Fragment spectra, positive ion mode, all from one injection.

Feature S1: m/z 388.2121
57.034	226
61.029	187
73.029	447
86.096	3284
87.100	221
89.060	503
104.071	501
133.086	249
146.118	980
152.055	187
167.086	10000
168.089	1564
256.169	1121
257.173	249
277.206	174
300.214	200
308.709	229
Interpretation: Composition C22H30NO5+; not identified further. Confidence 0.98. Retention time: 3.4 min.

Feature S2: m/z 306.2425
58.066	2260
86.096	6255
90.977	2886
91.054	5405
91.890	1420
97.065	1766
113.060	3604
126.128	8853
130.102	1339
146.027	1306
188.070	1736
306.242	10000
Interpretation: Peaks explained: 126.128 C8H16N+, 86.096 C5H12N+. Composition C19H32NO2+; not identified further. Confidence 1.00. Retention time: 3.4 min.

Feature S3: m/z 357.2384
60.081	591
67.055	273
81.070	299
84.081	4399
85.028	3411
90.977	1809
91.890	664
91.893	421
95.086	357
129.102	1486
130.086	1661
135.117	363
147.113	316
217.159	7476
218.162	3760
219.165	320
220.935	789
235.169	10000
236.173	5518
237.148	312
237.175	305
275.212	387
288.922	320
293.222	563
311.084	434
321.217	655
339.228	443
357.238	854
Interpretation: Main product ions: 235.169 C15H23O2+, 217.159 C15H21O+, 130.086 C6H12NO2+, 129.102 C6H13N2O+, 85.028 C4H5O2+, 84.081 C5H10N+. C18H33N2O5+; most likely C18H32N2O5 as [M+H]+. No structure assigned. Confidence 0.82. Retention time: 3.5 min.

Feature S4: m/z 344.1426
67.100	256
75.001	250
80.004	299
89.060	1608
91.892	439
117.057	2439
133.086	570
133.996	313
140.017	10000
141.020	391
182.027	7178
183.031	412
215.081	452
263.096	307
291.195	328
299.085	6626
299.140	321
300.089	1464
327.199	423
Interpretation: Fragments: 299.085 C16H15N2O2S+, 215.081 C12H11N2O2+, 182.027 C8H8NO2S+, 140.017 C6H6NOS+. Formula only (level 4): C18H21N3O2S, [M+H]+. Retention time: 3.6 min.

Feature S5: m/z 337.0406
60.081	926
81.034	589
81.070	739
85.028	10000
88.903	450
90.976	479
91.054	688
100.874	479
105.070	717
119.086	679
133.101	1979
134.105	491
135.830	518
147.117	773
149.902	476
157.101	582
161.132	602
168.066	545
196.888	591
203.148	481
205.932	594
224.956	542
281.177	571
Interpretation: C16H14KN2O2S+; most likely C16H14N2O2S as [M+K]+. No structure assigned. This ion alone may not settle the call. Confidence 0.91. Retention time: 3.6 min.

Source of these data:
Species: Homo sapiens
MS platform: Q Exactive
Study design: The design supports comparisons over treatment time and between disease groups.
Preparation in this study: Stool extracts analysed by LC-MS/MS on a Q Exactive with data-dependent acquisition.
Sample: clinical group: Crohn's disease; material: feces; time: week 0
Title: Untargeted Metabolomics Samples UCSD
